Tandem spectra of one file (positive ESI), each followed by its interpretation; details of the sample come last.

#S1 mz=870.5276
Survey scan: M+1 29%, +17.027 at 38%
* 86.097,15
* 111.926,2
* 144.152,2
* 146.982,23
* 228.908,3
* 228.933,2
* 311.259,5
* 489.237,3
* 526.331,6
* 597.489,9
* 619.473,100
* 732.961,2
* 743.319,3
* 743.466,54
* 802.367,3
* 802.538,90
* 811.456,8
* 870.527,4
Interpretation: Unknown. Retention 478 s. CE 25.

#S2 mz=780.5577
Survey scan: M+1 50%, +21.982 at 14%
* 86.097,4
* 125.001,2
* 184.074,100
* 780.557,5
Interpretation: Likely formula C44H78NO8P ([M+H]+, ion C44H79NO8P+). Class: Glycerophospholipids. Retention 485 s. CE 25.
Peak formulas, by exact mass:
780.557: C44H79NO8P+ (precursor)
184.074: C5H15NO4P+
86.097: C5H12N+

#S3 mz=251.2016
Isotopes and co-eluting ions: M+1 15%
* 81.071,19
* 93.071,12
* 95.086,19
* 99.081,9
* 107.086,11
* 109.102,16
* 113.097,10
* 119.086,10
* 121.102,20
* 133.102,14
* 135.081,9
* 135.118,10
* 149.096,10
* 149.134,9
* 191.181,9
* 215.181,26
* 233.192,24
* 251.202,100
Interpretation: Composition C16H27O2+; not identified further. Retention 477 s. CE 25.
Peak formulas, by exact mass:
251.202: C16H27O2+ (precursor)
233.192: C16H25O+ (H2O lost)
215.181: C16H23+ (2 H2O lost)
191.181: C14H23+ (C2H4O2 lost)
149.134: C11H17+
149.096: C10H13O+
135.118: C10H15+
135.081: C9H11O+
133.102: C10H13+
121.102: C9H13+
119.086: C9H11+
113.097: C7H13O+
109.102: C8H13+
107.086: C8H11+
99.081: C6H11O+
95.086: C7H11+
93.071: C7H9+
81.071: C6H9+

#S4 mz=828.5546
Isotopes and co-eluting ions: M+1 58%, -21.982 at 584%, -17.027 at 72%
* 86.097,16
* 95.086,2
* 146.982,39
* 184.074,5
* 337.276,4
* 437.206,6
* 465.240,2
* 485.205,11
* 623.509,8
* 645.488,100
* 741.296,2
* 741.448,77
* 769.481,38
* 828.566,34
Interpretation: Likely formula C46H80NO8P ([M+Na]+, ion C46H80NNaO8P+). Class: Glycerophospholipids. Retention 489 s. CE 25.
Peak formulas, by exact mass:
828.566: C46H80NNaO8P+ (precursor)
769.481: C43H71NaO8P+ (C3H9N lost)
623.509: C41H67O4+
337.276: C21H37O3+
146.982: C2H5NaO4P+
86.097: C5H12N+

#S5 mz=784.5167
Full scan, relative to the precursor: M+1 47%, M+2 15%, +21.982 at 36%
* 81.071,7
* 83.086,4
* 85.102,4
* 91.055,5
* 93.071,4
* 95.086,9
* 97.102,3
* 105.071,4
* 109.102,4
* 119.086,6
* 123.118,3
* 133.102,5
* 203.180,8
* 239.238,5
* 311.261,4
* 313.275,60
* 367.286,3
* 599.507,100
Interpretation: Lipid: PS 36:4 (C42H74NO10P, [M+H]+). Only the total of carbons and double bonds is known. Retention 491 s. CE 25.
Peak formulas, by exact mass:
599.507: C39H67O4+
239.238: C16H31O+
203.180: C15H23+
133.102: C10H13+
119.086: C9H11+
105.071: C8H9+
95.086: C7H11+
93.071: C7H9+
91.055: C7H7+
83.086: C6H11+
81.071: C6H9+

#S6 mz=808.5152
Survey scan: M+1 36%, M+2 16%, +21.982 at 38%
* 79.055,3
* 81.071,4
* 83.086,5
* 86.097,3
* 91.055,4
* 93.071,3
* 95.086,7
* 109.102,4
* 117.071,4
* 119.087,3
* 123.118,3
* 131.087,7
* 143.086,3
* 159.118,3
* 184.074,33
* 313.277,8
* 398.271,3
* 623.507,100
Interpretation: Fragments are those of a phosphatidylserine. Mass fits PS 38:6, C44H74NO10P, as [M+H]+. Retention 477 s. CE 25.
Peak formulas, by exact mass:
313.277: C19H37O3+
131.087: C10H11+
109.102: C8H13+
95.086: C7H11+
83.086: C6H11+

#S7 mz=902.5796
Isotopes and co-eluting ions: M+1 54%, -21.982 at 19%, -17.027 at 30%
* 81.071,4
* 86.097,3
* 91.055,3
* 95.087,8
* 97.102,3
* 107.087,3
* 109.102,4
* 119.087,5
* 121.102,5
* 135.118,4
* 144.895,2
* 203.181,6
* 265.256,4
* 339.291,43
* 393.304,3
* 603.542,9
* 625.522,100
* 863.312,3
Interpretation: phosphatidylinositol; PI 38:5; C47H81O13P; [M+NH4]+. Retention 485 s. CE 25.
Peak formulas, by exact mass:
203.181: C15H23+
121.102: C9H13+
119.087: C9H11+
109.102: C8H13+
95.087: C7H11+
81.071: C6H9+

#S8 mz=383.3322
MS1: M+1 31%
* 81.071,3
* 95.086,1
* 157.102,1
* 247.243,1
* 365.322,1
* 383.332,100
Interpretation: Composition C27H43O+; not identified further. Class: Steroids and steroid derivatives. Retention 495 s. CE 25.
Peak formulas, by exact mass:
383.332: C27H43O+ (precursor)
247.243: C18H31+
157.102: C12H13+
95.086: C7H11+
81.071: C6H9+

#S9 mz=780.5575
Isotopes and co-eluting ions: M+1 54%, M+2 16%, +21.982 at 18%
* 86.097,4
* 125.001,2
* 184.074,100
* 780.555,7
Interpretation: Lipid: PC 36:5 (C44H78NO8P, [M+H]+). Retention 492 s. CE 25.
Peak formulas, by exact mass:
780.555: C44H79NO8P+ (precursor)
184.074: C5H15NO4P+
86.097: C5H12N+

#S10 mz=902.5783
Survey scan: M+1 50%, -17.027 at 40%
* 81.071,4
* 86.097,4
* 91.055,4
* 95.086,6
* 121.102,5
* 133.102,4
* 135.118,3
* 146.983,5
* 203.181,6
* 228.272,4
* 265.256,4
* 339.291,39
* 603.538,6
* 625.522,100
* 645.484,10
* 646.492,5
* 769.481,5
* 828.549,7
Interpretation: Likely formula C47H81O13P ([M+NH4]+, ion C47H85NO13P+). Class: Glycerophospholipids. Retention 492 s. CE 25.
Peak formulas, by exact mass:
646.492: C35H68NO9+
603.538: C39H71O4+
339.291: C21H39O3+
203.181: C15H23+
121.102: C9H13+
95.086: C7H11+
81.071: C6H9+

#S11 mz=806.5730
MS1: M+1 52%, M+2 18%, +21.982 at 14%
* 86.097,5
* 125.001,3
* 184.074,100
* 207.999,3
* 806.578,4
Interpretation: Lipid PC 38:6 (C46H80NO8P, [M+H]+); chains and positions are not fixed. Retention 489 s. CE 25.
Peak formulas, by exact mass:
806.578: C46H81NO8P+ (precursor)
184.074: C5H15NO4P+
86.097: C5H12N+

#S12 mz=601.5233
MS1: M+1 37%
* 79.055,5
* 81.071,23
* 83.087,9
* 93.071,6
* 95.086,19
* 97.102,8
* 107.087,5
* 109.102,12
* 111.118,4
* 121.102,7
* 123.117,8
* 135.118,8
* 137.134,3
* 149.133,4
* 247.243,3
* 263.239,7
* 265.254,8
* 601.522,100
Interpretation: Likely formula C39H70O5 ([M+H-H2O]+, ion C39H69O4+). Class: Glycerolipids. Retention 489 s. CE 25.
Peak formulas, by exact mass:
601.522: C39H69O4+ (precursor)
265.254: C18H33O+
263.239: C18H31O+
247.243: C18H31+
149.133: C11H17+
137.134: C10H17+
135.118: C10H15+
123.117: C9H15+
121.102: C9H13+
111.118: C8H15+
109.102: C8H13+
107.087: C8H11+
97.102: C7H13+
95.086: C7H11+
93.071: C7H9+
83.087: C6H11+
81.071: C6H9+
79.055: C6H7+

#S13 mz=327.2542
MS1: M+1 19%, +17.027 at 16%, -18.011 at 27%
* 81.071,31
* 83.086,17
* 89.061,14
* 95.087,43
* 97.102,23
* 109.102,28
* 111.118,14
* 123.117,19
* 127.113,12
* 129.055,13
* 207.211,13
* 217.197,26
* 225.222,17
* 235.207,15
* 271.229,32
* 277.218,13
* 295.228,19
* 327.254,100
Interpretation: Unknown. Retention 491 s. CE 25.

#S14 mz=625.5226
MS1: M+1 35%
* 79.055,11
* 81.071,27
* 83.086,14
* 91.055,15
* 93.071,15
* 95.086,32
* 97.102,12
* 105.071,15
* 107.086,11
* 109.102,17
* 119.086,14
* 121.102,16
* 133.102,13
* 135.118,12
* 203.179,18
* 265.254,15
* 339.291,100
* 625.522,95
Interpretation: Composition C41H69O4+; not identified further. Class: Glycerolipids. Retention 492 s. CE 25.
Peak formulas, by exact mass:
625.522: C41H69O4+ (precursor)
339.291: C21H39O3+
265.254: C18H33O+
135.118: C10H15+
133.102: C10H13+
121.102: C9H13+
119.086: C9H11+
109.102: C8H13+
107.086: C8H11+
105.071: C8H9+
97.102: C7H13+
95.086: C7H11+
93.071: C7H9+
91.055: C7H7+
83.086: C6H11+
81.071: C6H9+
79.055: C6H7+

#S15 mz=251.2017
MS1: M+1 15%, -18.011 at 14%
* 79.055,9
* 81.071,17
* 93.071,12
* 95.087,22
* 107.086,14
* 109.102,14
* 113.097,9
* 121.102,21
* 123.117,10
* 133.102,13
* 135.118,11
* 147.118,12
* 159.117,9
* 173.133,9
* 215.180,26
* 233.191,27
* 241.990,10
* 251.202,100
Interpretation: Composition C16H27O2+; not identified further. Retention 491 s. CE 25.
Peak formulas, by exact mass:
251.202: C16H27O2+ (precursor)
233.191: C16H25O+ (H2O lost)
215.180: C16H23+ (2 H2O lost)
173.133: C13H17+ (C3H10O2 lost)
147.118: C11H15+
135.118: C10H15+
133.102: C10H13+
123.117: C9H15+
121.102: C9H13+
113.097: C7H13O+
109.102: C8H13+
107.086: C8H11+
95.087: C7H11+
93.071: C7H9+
81.071: C6H9+
79.055: C6H7+

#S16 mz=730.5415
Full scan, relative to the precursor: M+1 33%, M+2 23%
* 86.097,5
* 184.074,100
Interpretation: Fragments are those of a phosphatidylcholine. Mass fits PC 32:2, C40H76NO8P, as [M+H]+. Sum composition; the individual chains are not resolved. Retention 494 s. CE 25.
Peak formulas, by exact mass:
184.074: C5H15NO4P+
86.097: C5H12N+

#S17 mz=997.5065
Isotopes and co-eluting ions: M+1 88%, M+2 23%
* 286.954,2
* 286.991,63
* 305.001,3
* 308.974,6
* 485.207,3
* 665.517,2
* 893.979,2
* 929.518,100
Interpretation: Unassigned. Retention 482 s. CE 25.

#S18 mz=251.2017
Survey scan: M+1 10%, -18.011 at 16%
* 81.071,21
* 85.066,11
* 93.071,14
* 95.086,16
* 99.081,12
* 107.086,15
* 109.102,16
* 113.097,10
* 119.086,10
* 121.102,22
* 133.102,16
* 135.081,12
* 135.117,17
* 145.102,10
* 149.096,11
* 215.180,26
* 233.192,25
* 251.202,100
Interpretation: Composition C16H27O2+; not identified further. Retention 484 s. CE 25.
Peak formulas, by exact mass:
251.202: C16H27O2+ (precursor)
233.192: C16H25O+ (H2O lost)
215.180: C16H23+ (2 H2O lost)
135.117: C10H15+
135.081: C9H11O+
133.102: C10H13+
121.102: C9H13+
119.086: C9H11+
113.097: C7H13O+
109.102: C8H13+
107.086: C8H11+
99.081: C6H11O+
95.086: C7H11+
93.071: C7H9+
85.066: C5H9O+
81.071: C6H9+

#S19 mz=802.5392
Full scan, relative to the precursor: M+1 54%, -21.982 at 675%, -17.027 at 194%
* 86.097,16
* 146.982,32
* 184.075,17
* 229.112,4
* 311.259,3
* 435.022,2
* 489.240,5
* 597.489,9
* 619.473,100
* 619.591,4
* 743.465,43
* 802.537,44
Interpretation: Likely formula C44H78NO8P ([M+Na]+, ion C44H78NNaO8P+). Class: Glycerophospholipids. Retention 490 s. CE 25.
Peak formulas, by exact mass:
802.537: C44H78NNaO8P+ (precursor)
489.240: C25H39NaO6P+
146.982: C2H5NaO4P+
86.097: C5H12N+

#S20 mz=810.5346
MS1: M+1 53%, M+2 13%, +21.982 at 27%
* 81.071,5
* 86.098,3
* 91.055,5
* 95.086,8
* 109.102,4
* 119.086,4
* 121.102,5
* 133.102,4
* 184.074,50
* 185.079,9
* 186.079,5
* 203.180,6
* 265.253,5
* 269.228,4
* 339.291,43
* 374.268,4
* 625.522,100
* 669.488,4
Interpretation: Fragments are those of a phosphatidylserine. Mass fits PS 38:5, C44H76NO10P, as [M+H]+. Retention 487 s. CE 25.
Peak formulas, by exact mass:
339.291: C21H39O3+
269.228: C20H29+
203.180: C15H23+
133.102: C10H13+
121.102: C9H13+
119.086: C9H11+
95.086: C7H11+
91.055: C7H7+
81.071: C6H9+

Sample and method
Organism: Mus musculus
MS platform: Thermo Q Exactive Plus Orbitrap
Study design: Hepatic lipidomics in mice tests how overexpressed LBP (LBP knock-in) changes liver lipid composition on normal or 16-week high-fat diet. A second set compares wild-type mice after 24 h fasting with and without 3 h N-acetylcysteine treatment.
Treatment: high-fat diet
Method: positive mode, reversed phase C18
Material: liver
Genotype: LBP overexpression knock-in (LBP KI/KI)
Time: 16 weeks
Project: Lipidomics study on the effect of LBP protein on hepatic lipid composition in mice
